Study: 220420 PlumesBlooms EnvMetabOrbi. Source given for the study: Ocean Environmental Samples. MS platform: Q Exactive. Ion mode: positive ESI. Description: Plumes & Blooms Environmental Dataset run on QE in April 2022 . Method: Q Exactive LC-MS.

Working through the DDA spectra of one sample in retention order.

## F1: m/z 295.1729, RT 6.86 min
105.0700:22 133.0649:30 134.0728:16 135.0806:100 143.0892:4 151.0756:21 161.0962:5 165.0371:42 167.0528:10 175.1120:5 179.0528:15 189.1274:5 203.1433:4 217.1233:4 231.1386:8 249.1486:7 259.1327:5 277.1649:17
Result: Best ion formula, uncertain: C17H27O2S+.
Annotated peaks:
  105.0700 C8H9+
  133.0649 C9H9O+
  134.0728 C9H10O+•
  135.0806 C9H11O+
  143.0892 C8H15S+
  151.0756 C9H11O2+
  161.0962 C11H13O+
  165.0371 C9H9OS+
  167.0528 C9H11OS+
  175.1120 C12H15O+
  179.0528 C10H11OS+
  189.1274 C13H17O+
  203.1433 C14H19O+ loss of C3H8OS
  217.1233 C14H17O2+ loss of C3H10S
  231.1386 C15H19O2+ loss of C2H8S

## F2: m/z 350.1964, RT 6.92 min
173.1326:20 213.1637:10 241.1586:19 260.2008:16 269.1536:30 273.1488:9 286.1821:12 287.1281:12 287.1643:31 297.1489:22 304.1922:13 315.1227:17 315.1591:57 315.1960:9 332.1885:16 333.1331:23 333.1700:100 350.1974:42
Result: Ion formula C19H28NO5+; adduct and structure open.
Annotated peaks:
  173.1326 C13H17+
  213.1637 C16H21+
  241.1586 C17H21O+
  260.2008 C17H26NO+ loss of C2H2O4
  269.1536 C18H21O2+ loss of CH7NO3
  273.1488 C17H21O3+ loss of C2H7NO2
  287.1281 C17H19O4+ loss of C2H9NO
  287.1643 C18H23O3+ loss of CH5NO2
  297.1489 C19H21O3+ loss of 2 H2O + NH3
  315.1591 C19H23O4+ loss of H2O + NH3
  333.1700 C19H25O5+ loss of NH3
  350.1974 precursor

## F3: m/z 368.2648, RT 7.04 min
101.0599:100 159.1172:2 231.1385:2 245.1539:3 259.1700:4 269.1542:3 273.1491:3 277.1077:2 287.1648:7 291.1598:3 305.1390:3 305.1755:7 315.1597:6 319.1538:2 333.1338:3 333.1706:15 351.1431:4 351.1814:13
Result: Ion C17H38NO7+, likely [M+NH4]+ of C17H34O7; structure open.
Annotated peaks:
  101.0599 C5H9O2+

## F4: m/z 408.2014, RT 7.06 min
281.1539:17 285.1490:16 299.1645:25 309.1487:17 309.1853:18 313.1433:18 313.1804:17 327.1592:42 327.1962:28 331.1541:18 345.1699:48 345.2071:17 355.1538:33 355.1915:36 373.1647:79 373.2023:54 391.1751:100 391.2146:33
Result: Ion C21H30NO7+, likely [M+NH4]+ of C21H26O7; structure open.
Annotated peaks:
  281.1539 C19H21O2+
  285.1490 C18H21O3+
  299.1645 C19H23O3+
  309.1487 C20H21O3+ loss of CH9NO4
  313.1433 C19H21O4+ loss of C2H9NO3
  313.1804 C20H25O3+ loss of CH5NO4
  327.1592 C20H23O4+ loss of CH7NO3
  331.1541 C19H23O5+ loss of C2H7NO2
  345.1699 C20H25O5+ loss of CH5NO2
  355.1538 C21H23O5+ loss of 2 H2O + NH3
  373.1647 C21H25O6+ loss of H2O + NH3
  391.1751 C21H27O7+ loss of NH3

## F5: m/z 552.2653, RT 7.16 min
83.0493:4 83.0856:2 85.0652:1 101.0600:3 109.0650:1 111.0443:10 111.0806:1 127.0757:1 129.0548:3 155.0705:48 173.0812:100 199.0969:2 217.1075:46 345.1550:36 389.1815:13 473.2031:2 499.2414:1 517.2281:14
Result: Ion C24H42NO13+, likely [M+NH4]+ of C24H38O13; structure open. Likely class: Carboxylic acids and derivatives.
Annotated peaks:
  111.0443 C6H7O2+
  155.0705 C8H11O3+
  173.0812 C8H13O4+
  217.1075 C10H17O5+
  345.1550 C16H25O8+
  389.1815 C18H29O9+
  517.2281 C24H37O12+ loss of H2O + NH3
Possible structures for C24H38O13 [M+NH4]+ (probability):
  O=C(O)CCCCC(=O)OCCOC(=O)CCCCC(=O)OCCOC(=O)CCCCC(=O)OCCO (in silico) 0.08
  O=C(O)CCCCC(=O)OCCOCCOC(=O)CCCCC(=O)OCCOC(=O)CCCCC(=O)O (in silico) 0.03
  other 0.89

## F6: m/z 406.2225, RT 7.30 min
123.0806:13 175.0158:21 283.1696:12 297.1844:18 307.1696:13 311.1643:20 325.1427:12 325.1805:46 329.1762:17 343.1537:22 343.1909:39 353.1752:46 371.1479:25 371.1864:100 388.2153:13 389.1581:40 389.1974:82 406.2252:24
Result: Ion formula C22H32NO6+; adduct and structure open.
Annotated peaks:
  123.0806 C8H11O+
  283.1696 C19H23O2+
  297.1844 C20H25O2+
  307.1696 C21H23O2+ loss of CH9NO4
  311.1643 C20H23O3+ loss of C2H9NO3
  325.1805 C21H25O3+ loss of CH7NO3
  329.1762 C20H25O4+ loss of C2H7NO2
  343.1537 C20H23O5+ loss of C2H9NO
  343.1909 C21H27O4+ loss of CH5NO2
  353.1752 C22H25O4+ loss of 2 H2O + NH3
  371.1864 C22H27O5+ loss of H2O + NH3
  389.1974 C22H29O6+ loss of NH3
  406.2252 precursor

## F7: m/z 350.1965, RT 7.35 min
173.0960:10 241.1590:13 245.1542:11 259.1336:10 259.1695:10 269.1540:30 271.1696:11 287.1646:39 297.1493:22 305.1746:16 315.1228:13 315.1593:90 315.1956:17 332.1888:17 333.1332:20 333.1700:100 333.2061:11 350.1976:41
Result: Ion formula C19H28NO5+; adduct and structure open.
Annotated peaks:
  173.0960 C12H13O+
  241.1590 C17H21O+
  245.1542 C16H21O2+
  259.1336 C16H19O3+ loss of C3H9NO2
  259.1695 C17H23O2+ loss of C2H5NO3
  269.1540 C18H21O2+ loss of CH7NO3
  271.1696 C18H23O2+ loss of CH5NO3
  287.1646 C18H23O3+ loss of CH5NO2
  297.1493 C19H21O3+ loss of 2 H2O + NH3
  305.1746 C18H25O4+ loss of CH3NO
  315.1593 C19H23O4+ loss of H2O + NH3
  333.1700 C19H25O5+ loss of NH3
  350.1976 precursor

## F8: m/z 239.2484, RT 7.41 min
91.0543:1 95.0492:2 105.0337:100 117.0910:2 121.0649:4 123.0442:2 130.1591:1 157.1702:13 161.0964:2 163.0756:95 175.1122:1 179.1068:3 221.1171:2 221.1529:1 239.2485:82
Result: Not annotated.

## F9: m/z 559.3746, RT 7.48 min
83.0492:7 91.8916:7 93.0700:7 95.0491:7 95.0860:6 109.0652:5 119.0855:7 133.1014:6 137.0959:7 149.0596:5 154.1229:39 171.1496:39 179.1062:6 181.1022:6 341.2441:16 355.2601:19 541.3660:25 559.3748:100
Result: Best ion formula, uncertain: C32H51N2O6+.
Annotated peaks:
  83.0492 C5H7O+
  93.0700 C7H9+
  95.0491 C6H7O+
  95.0860 C7H11+
  109.0652 C7H9O+
  119.0855 C9H11+
  133.1014 C10H13+
  137.0959 C9H13O+
  149.0596 C9H9O2+
  154.1229 C9H16NO+
  171.1496 C9H19N2O+
  179.1062 C11H15O2+
  181.1022 C14H13+
  341.2441 C18H33N2O4+
  355.2601 C19H35N2O4+
  541.3660 C32H49N2O5+ loss of H2O
  559.3748 precursor

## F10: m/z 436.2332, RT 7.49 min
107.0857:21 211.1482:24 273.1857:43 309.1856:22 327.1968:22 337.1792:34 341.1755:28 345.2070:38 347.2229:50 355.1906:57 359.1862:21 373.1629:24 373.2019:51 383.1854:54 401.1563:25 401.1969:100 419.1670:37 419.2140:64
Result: Ion C23H34NO7+, likely [M+NH4]+ of C23H30O7; structure open.
Annotated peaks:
  107.0857 C8H11+
  211.1482 C16H19+
  273.1857 C18H25O2+
  309.1856 C21H25O2+
  327.1968 C21H27O3+
  341.1755 C21H25O4+ loss of C2H9NO3
  345.2070 C21H29O4+ loss of C2H5NO3
  347.2229 C21H31O4+ loss of C2H3NO3
  355.1906 C22H27O4+ loss of CH7NO3
  359.1862 C21H27O5+ loss of C2H7NO2
  373.2019 C22H29O5+ loss of CH5NO2
  383.1854 C23H27O5+ loss of 2 H2O + NH3
  401.1969 C23H29O6+ loss of H2O + NH3

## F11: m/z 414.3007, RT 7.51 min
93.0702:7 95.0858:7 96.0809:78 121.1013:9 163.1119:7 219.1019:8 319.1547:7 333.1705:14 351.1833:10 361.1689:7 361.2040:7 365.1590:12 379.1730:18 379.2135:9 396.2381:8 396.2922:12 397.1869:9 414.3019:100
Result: Ion formula C26H40NO3+; adduct and structure open.
Annotated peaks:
  93.0702 C7H9+
  95.0858 C7H11+
  96.0809 C6H10N+
  121.1013 C9H13+
  163.1119 C11H15O+
  219.1019 C13H15O3+
  414.3019 precursor

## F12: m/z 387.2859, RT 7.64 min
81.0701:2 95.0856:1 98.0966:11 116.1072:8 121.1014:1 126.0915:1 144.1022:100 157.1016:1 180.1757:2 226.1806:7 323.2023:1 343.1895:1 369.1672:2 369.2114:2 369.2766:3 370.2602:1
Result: Best ion formula, uncertain: C20H39N2O5+.
Annotated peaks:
  98.0966 C6H12N+
  116.1072 C6H14NO+
  144.1022 C7H14NO2+
  226.1806 C13H24NO2+

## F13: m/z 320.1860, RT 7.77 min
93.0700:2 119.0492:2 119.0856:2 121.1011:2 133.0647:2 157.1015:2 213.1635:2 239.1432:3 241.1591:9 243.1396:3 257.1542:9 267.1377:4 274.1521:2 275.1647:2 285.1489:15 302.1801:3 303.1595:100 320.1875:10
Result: Ion C18H26NO4+, likely [M+NH4]+ of C18H22O4; structure open.
Annotated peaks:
  241.1591 C17H21O+ loss of CH5NO3
  257.1542 C17H21O2+ loss of CH5NO2
  285.1489 C18H21O3+ loss of H2O + NH3
  303.1595 C18H23O4+ loss of NH3
  320.1875 precursor

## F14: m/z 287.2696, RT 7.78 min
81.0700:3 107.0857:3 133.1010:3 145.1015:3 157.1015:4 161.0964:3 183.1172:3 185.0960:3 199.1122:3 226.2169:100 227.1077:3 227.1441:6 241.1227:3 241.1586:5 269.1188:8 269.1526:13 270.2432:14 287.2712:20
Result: Ion C16H35N2O2+, likely [M+H]+ of C16H34N2O2; structure open.
Annotated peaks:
  226.2169 C14H28NO+ loss of C2H7NO
  270.2432 C16H32NO2+ loss of NH3
  287.2712 precursor
Possible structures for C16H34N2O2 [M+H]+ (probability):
  N-[2-(2-hydroxyethylamino)ethyl]dodecanamide, CCCCCCCCCCCC(=O)NCCNCCO 0.46
  other 0.54

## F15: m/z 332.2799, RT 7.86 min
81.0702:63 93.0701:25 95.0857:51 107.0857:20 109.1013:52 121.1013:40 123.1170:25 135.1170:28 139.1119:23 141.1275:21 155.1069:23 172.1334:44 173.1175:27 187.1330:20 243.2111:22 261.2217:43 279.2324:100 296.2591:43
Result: Ion formula C18H38NO4+; adduct and structure open.
Annotated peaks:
  81.0702 C6H9+
  93.0701 C7H9+
  95.0857 C7H11+
  107.0857 C8H11+
  109.1013 C8H13+
  121.1013 C9H13+
  123.1170 C9H15+
  135.1170 C10H15+
  139.1119 C9H15O+
  141.1275 C9H17O+
  155.1069 C9H15O2+
  172.1334 C9H18NO2+
  173.1175 C9H17O3+
  187.1330 C10H19O3+
  243.2111 C18H27+ loss of H11NO4
  261.2217 C18H29O+ loss of H9NO3
  279.2324 C18H31O2+ loss of 2 H2O + NH3
  296.2591 C18H34NO2+ loss of 2 H2O

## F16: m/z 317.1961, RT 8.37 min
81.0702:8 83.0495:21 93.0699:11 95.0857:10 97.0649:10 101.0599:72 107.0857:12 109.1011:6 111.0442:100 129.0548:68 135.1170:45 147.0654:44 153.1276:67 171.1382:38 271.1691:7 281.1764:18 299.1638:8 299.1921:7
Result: Ion C16H29O6+, likely [M+H]+ of C16H28O6; structure open.
Annotated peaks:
  81.0702 C6H9+
  83.0495 C5H7O+
  93.0699 C7H9+
  95.0857 C7H11+
  97.0649 C6H9O+
  101.0599 C5H9O2+
  107.0857 C8H11+
  109.1011 C8H13+
  111.0442 C6H7O2+
  129.0548 C6H9O3+
  135.1170 C10H15+
  147.0654 C6H11O4+
  153.1276 C10H17O+
  171.1382 C10H19O2+

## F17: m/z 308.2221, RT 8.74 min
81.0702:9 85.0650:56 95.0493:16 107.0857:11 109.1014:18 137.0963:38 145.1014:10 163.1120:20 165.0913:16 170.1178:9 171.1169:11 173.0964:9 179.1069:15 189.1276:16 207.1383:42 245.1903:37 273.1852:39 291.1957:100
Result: Ion formula C18H30NO3+; adduct and structure open.
Annotated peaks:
  81.0702 C6H9+
  85.0650 C5H9O+
  95.0493 C6H7O+
  107.0857 C8H11+
  109.1014 C8H13+
  137.0963 C9H13O+
  145.1014 C11H13+
  163.1120 C11H15O+
  165.0913 C10H13O2+
  170.1178 C9H16NO2+
  179.1069 C11H15O2+
  189.1276 C13H17O+
  207.1383 C13H19O2+
  245.1903 C17H25O+ loss of CH5NO2
  273.1852 C18H25O2+ loss of H2O + NH3
  291.1957 C18H27O3+ loss of NH3

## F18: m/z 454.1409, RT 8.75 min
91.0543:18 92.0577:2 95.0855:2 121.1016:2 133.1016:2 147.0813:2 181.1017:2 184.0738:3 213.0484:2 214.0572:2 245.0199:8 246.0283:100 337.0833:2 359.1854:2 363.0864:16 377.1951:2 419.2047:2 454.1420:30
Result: Unknown.

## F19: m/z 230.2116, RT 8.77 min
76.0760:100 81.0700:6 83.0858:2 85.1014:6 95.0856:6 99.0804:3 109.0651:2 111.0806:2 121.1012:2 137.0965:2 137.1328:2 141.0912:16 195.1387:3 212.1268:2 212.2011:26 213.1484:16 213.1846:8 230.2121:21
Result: Level 3: related to the [M+H]+ ion of Lauric isopropanolamide, CCCCCCCCCCCC(=O)NCC(C)O, with -C2H4 (-28.0313 Da). Ion C13H28NO2+, neutral C13H27NO2. Probably C2H4 fewer (chain two carbons shorter); the site is not known. The link is tentative.
Annotated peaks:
  76.0760 C3H10NO+
  81.0700 C6H9+
  83.0858 C6H11+
  85.1014 C6H13+
  95.0856 C7H11+
  212.2011 C13H26NO+ loss of H2O
  213.1846 C13H25O2+ loss of NH3
  230.2121 precursor

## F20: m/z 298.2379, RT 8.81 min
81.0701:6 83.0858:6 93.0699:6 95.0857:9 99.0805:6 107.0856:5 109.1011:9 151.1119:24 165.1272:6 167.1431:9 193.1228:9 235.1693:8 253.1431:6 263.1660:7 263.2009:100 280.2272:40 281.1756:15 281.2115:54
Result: Ion formula C17H32NO3+; adduct and structure open. Likely class: Hydroxy acids and derivatives.
Annotated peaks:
  81.0701 C6H9+
  83.0858 C6H11+
  93.0699 C7H9+
  95.0857 C7H11+
  99.0805 C6H11O+
  107.0856 C8H11+
  109.1011 C8H13+
  151.1119 C10H15O+
  165.1272 C11H17O+
  167.1431 C11H19O+
  235.1693 C15H23O2+ loss of C2H9NO
  263.2009 C17H27O2+ loss of H2O + NH3
  280.2272 C17H30NO2+ loss of H2O
  281.2115 C17H29O3+ loss of NH3

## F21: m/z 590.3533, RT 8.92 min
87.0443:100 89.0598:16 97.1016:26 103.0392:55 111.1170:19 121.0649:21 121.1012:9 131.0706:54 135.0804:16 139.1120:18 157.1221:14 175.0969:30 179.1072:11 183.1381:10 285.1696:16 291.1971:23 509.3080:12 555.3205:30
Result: Ion C29H52NO11+, likely [M+NH4]+ of C29H48O11; structure open.
Annotated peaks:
  87.0443 C4H7O2+
  89.0598 C4H9O2+
  97.1016 C7H13+
  103.0392 C4H7O3+
  111.1170 C8H15+
  121.0649 C8H9O+
  121.1012 C9H13+
  131.0706 C6H11O3+
  135.0804 C9H11O+
  139.1120 C9H15O+
  157.1221 C9H17O2+
  175.0969 C8H15O4+
  179.1072 C11H15O2+
  183.1381 C11H19O2+
  285.1696 C15H25O5+

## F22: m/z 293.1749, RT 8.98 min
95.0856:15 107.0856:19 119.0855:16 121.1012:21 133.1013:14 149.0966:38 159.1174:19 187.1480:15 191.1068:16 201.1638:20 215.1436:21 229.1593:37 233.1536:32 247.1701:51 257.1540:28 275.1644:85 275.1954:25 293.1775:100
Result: Unassigned.

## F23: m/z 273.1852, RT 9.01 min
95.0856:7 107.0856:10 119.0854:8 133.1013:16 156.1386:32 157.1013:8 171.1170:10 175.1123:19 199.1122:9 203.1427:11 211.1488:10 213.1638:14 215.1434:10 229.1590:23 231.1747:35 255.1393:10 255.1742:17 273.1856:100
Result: Ion formula C18H25O2+; adduct and structure open.
Annotated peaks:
  95.0856 C7H11+
  107.0856 C8H11+
  119.0854 C9H11+
  133.1013 C10H13+
  157.1013 C12H13+
  171.1170 C13H15+
  175.1123 C12H15O+ loss of C6H10O
  199.1122 C14H15O+ loss of C4H10O
  203.1427 C14H19O+ loss of C4H6O
  211.1488 C16H19+ loss of C2H6O2
  213.1638 C16H21+ loss of C2H4O2
  215.1434 C15H19O+ loss of C3H6O
  229.1590 C16H21O+ loss of C2H4O
  231.1747 C16H23O+ loss of C2H2O
  255.1742 C18H23O+ loss of H2O
  273.1856 precursor

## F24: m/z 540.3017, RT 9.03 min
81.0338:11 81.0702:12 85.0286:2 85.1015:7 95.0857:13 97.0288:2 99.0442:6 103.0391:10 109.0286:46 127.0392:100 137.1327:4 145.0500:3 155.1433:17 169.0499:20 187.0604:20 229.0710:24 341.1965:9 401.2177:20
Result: Ion C24H46NO12+, likely [M+NH4]+ of C24H42O12; structure open. Likely class: Saccharolipids.
Annotated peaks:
  81.0338 C5H5O+
  81.0702 C6H9+
  85.1015 C6H13+
  95.0857 C7H11+
  99.0442 C5H7O2+
  103.0391 C4H7O3+
  109.0286 C6H5O2+
  127.0392 C6H7O3+
  137.1327 C10H17+
  155.1433 C10H19O+
  169.0499 C8H9O4+
  187.0604 C8H11O5+
  229.0710 C10H13O6+

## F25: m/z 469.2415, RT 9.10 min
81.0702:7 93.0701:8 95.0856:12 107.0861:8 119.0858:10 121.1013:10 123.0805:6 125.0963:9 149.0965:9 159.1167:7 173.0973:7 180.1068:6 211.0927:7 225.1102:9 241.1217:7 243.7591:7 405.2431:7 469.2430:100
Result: Ion C22H38NaO9+, likely [M+Na]+ of C22H38O9; structure open. Another ion of the same compound would help confirm this.
Annotated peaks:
  81.0702 C6H9+
  93.0701 C7H9+
  95.0856 C7H11+
  107.0861 C8H11+
  119.0858 C9H11+
  121.1013 C9H13+
  123.0805 C8H11O+
  125.0963 C8H13O+
  149.0965 C10H13O+
  159.1167 C12H15+
  173.0973 C12H13O+
  225.1102 C10H18NaO4+
  241.1217 C16H17O2+
  469.2430 precursor

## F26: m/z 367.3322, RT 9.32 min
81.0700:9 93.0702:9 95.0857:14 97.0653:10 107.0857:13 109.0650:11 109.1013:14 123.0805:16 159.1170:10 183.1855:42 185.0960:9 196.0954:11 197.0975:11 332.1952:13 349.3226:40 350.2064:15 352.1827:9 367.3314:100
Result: Best ion formula, uncertain: C22H43N2O2+.
Annotated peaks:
  81.0700 C6H9+
  93.0702 C7H9+
  95.0857 C7H11+
  97.0653 C6H9O+
  107.0857 C8H11+
  109.0650 C7H9O+
  109.1013 C8H13+
  123.0805 C8H11O+
  159.1170 C12H15+
  183.1855 C11H23N2+
  349.3226 C22H41N2O+ loss of H2O
  367.3314 precursor

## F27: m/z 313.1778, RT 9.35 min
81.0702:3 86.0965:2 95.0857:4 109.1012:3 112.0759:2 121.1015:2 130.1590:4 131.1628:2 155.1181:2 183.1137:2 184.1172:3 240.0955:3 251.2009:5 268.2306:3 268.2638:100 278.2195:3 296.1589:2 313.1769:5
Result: Not annotated.

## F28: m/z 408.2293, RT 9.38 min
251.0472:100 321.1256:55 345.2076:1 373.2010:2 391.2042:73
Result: Ion C22H35NO4P+, likely [M+NH4]+ of C22H31O4P; structure open. Likely class: Organic phosphoric acids and derivatives.
Annotated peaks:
  251.0472 C12H12O4P+
  321.1256 C17H22O4P+ loss of C5H13N
  391.2042 C22H32O4P+ loss of NH3

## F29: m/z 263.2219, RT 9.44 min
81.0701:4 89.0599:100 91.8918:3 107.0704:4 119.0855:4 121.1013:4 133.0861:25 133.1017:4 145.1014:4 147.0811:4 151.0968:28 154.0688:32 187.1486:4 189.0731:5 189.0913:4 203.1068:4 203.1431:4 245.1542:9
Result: Ion C14H31O4+, likely [M+H]+ of C14H30O4; structure open. Likely class: Organooxygen compounds.
Annotated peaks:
  119.0855 C9H11+
  121.1013 C9H13+
  133.1017 C10H13+
  151.0968 C6H15O4+
Possible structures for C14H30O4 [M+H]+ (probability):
  2-[2-(2-octoxyethoxy)ethoxy]ethanol, CCCCCCCCOCCOCCOCCO 0.19
  other 0.81
